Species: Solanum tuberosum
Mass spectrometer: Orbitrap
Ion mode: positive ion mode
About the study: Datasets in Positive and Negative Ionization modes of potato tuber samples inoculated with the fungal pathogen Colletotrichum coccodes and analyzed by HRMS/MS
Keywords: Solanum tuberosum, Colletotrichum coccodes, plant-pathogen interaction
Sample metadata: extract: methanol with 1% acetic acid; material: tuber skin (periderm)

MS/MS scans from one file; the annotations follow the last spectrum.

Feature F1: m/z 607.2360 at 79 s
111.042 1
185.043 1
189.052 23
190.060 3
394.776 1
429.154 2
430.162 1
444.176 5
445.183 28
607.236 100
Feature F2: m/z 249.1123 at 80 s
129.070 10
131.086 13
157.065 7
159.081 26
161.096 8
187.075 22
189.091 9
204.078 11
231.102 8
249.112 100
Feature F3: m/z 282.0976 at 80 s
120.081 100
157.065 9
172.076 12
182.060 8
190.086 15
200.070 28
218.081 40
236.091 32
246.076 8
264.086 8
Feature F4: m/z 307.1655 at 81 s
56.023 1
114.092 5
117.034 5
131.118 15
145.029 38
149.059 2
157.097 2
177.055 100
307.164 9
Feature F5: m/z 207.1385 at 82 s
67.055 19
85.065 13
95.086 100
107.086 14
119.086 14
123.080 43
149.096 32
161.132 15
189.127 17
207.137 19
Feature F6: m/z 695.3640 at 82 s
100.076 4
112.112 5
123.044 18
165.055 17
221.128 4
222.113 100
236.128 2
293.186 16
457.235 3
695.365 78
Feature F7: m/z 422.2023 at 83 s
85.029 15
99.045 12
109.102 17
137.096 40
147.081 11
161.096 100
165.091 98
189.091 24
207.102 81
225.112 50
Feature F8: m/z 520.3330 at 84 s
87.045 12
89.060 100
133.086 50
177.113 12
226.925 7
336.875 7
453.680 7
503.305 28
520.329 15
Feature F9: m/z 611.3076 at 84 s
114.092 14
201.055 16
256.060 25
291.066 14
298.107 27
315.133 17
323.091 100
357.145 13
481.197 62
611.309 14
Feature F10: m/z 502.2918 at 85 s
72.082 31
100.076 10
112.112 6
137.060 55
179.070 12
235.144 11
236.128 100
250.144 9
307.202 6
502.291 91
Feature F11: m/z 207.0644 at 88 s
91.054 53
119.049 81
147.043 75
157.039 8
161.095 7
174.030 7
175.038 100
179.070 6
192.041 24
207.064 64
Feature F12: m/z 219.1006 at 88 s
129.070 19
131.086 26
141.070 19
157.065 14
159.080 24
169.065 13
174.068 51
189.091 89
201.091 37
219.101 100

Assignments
F1 (607.2360): C28H40NaO13+; most likely C28H40O13 as [M+Na]+. No structure assigned. Likely class: Lignan glycosides. Confidence 0.97.
Structure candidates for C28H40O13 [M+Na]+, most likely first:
- COc1cc(CC(CO)C(CO)Cc2cc(OC)c(OC3OC(CO)C(O)C(O)C3O)c(OC)c2)cc(OC)c1O 45%
- COCC(Cc1cc(OC)c(O)c(OC)c1)C(COC1OC(CO)C(O)C(O)C1O)Cc1cc(O)c(O)c(OC)c1 4%
- COc1cc(CC(CO)C(COC2OC(CO)C(O)C(O)C2O)Cc2cc(OC)c(O)c(OC)c2)cc(OC)c1O 3%
- other 48%
Annotated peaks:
- 607.236 = precursor
- 445.183 = C22H30NaO8+ (loss of C6H10O5)
- 444.176 = C22H29NaO8+•
- 429.154 = C21H26NaO8+ (loss of C7H14O5)
- 189.052 = C9H10NaO3+
F2 (249.1123): Ion formula C14H17O4+; adduct and structure open.
Annotated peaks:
- 249.112 = precursor
- 231.102 = C14H15O3+ (loss of H2O)
- 204.078 = C12H12O3+•
- 189.091 = C12H13O2+ (loss of C2H4O2)
- 187.075 = C12H11O2+ (loss of C2H6O2)
- 161.096 = C11H13O+ (loss of C3H4O3)
- 159.081 = C11H11O+ (loss of C3H6O3)
- 157.065 = C11H9O+ (loss of C3H8O3)
- 131.086 = C10H11+ (loss of C4H6O4)
- 129.070 = C10H9+ (loss of C4H8O4)
F3 (282.0976): C13H16NO6+; most likely C13H15NO6 as [M+H]+. No structure assigned. Confidence 1.00.
Structure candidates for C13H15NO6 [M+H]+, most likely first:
- O=C(O)CC(O)C(=O)NC(Cc1ccccc1)C(=O)O (in silico) 15%
- O=C(CC(O)C(=O)O)NC(Cc1ccccc1)C(=O)O (in silico) 7%
- other 78%
Annotated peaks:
- 264.086 = C13H14NO5+ (loss of H2O)
- 246.076 = C13H12NO4+ (loss of 2 H2O)
- 236.091 = C12H14NO4+ (loss of CH2O2)
- 218.081 = C12H12NO3+ (loss of CH2O2 + H2O)
- 200.070 = C12H10NO2+ (loss of CH6O4)
- 190.086 = C11H12NO2+ (loss of C2H4O4)
- 182.060 = C12H8NO+ (loss of CH8O5)
- 172.076 = C11H10NO+ (loss of C2H6O5)
- 157.065 = C11H9O+ (loss of C2H7NO5)
- 120.081 = C8H10N+ (loss of C5H6O6)
F4 (307.1655): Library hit: N-(4-acetamidobutyl)-3-(4-hydroxy-3-methoxyphenyl)prop-2-enamide; C16H22N2O4; [M+H]+; COc1cc(C=CC(=O)NCCCCNC(C)=O)ccc1O.
Annotated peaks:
- 307.164 = precursor
- 177.055 = C10H9O3+ feruloyl acylium
- 157.097 = C7H13N2O2+ (piece *C(=O)NCCCCNC(C)=O)
- 149.059 = C9H9O2+ (piece *C=Cc1ccc(O)c(OC)c1)
- 145.029 = C9H5O2+ (loss of C7H18N2O2)
- 131.118 = C6H15N2O+ (piece *NCCCCNC(C)=O)
- 117.034 = C8H5O+ (loss of C8H18N2O3)
- 114.092 = C6H12NO+ (piece *CCCCNC(C)=O)
F5 (207.1385): Ion formula C13H19O2+; adduct and structure open.
Structure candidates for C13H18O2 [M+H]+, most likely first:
- 4-Oxo-b-ionone, CC(=O)C=CC1=C(C)C(=O)CCC1(C)C 8%
- 3,5,5-trimethyl-4-[(E)-3-oxobut-1-enyl]cyclohex-2-en-1-one, CC(=O)C=CC1C(C)=CC(=O)CC1(C)C 5%
- other 87%
Annotated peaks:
- 207.137 = precursor
- 189.127 = C13H17O+ (loss of H2O)
- 161.132 = C12H17+ (loss of CH2O2)
- 149.096 = C10H13O+ (loss of C3H6O)
- 123.080 = C8H11O+ (loss of C5H8O)
- 119.086 = C9H11+ (loss of C4H8O2)
- 107.086 = C8H11+ (loss of C5H8O2)
- 95.086 = C7H11+ (loss of C6H8O2)
- 85.065 = C5H9O+ (loss of C8H10O)
- 67.055 = C5H7+ (loss of C8H12O2)
F6 (695.3640): Ion formula C37H51N4O9+; adduct and structure open.
Annotated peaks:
- 695.365 = precursor
- 293.186 = C16H25N2O3+
- 222.113 = C12H16NO3+
- 221.128 = C12H17N2O2+
- 165.055 = C9H9O3+
- 123.044 = C7H7O2+
- 112.112 = C7H14N+
F7 (422.2023): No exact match. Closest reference: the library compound, CC1=C(COC2OC(CO)C(O)C(O)C2O)C(C(CO)C(=O)O)CC1 ([M+NH4]+ 380.1915), shifted by +42.0106 (+C2H2O). Ion C18H32NO10+, neutral C18H28O10. The link is tentative.
Annotated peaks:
- 225.112 = C12H17O4+ (loss of C6H15NO6)
- 207.102 = C12H15O3+
- 189.091 = C12H13O2+
- 165.091 = C10H13O2+
- 161.096 = C11H13O+
- 147.081 = C10H11O+
- 137.096 = C9H13O+
- 109.102 = C8H13+
F8 (520.3330): [M+NH4]+ of C22H46O12. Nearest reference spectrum undecaethylene glycol, O(CCOCCO)CCOCCOCCOCCOCCOCCOCCOCCOCCO; the fit is partial, so an isomer is as likely.
Annotated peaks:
- 520.329 = precursor
- 503.305 = C22H47O12+ (loss of NH3)
- 177.113 = C8H17O4+
- 133.086 = C6H13O3+
- 89.060 = C4H9O2+
- 87.045 = C4H7O2+
F9 (611.3076): C32H43N4O8+; most likely C32H42N4O8 as [M+H]+. No structure assigned.
Structure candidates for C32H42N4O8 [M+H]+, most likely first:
- COc1cc(C2c3cc(O)c(OC)cc3C=C(C(=O)NCCCCNC(C)=O)C2C(=O)NCCCCNC(C)=O)ccc1O (in silico) 22%
- other 78%
Annotated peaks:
- 611.309 = precursor
- 481.197 = C26H29N2O7+ (loss of C6H14N2O)
- 357.145 = C19H21N2O5+
- 315.133 = C17H19N2O4+
- 298.107 = C17H16NO4+
- 256.060 = C14H10NO4+
- 201.055 = C12H9O3+
- 114.092 = C6H12NO+
F10 (502.2918): C27H40N3O6+; most likely C27H39N3O6 as [M+H]+. No structure assigned.
Structure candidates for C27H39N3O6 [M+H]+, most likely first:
- COc1cc(CCC(=O)NCCCCNCCCNC(=O)CCc2ccc(O)c(OC)c2)ccc1O (in silico) 16%
- COc1ccc(CCC(=O)NCCCCNCCCNC(=O)CCc2ccc(OC)c(O)c2)cc1O (in silico) 3%
- other 81%
Annotated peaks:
- 502.291 = precursor
- 307.202 = C17H27N2O3+ (loss of C10H13NO3)
- 250.144 = C14H20NO3+
- 236.128 = C13H18NO3+
- 235.144 = C13H19N2O2+
- 179.070 = C10H11O3+
- 137.060 = C8H9O2+
- 112.112 = C7H14N+
- 100.076 = C5H10NO+
- 72.082 = C4H10N+
F11 (207.0644): [M+H-H2O]+ of Sinapic acid (C11H12O5); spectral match. COc1cc(C=CC(=O)O)cc(OC)c1O.
Annotated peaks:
- 207.064 = precursor
- 192.041 = C10H8O4+•
- 179.070 = C10H11O3+ (loss of CO)
- 175.038 = C10H7O3+ (loss of CH4O)
- 147.043 = C9H7O2+ coumaroyl acylium
- 119.049 = C8H7O+ (loss of C3H4O3)
- 91.054 = C7H7+ benzyl/tropylium
F12 (219.1006): Ion formula probably C13H15O3+.
Annotated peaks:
- 219.101 = precursor
- 201.091 = C13H13O2+ (loss of H2O)
- 189.091 = C12H13O2+ (loss of CH2O)
- 174.068 = C11H10O2+•
- 169.065 = C12H9O+ (loss of CH6O2)
- 159.080 = C11H11O+ (loss of C2H4O2)
- 157.065 = C11H9O+ (loss of C2H6O2)
- 141.070 = C11H9+ (loss of C2H6O3)
- 131.086 = C10H11+ (loss of C3H4O3)
- 129.070 = C10H9+ (loss of C3H6O3)
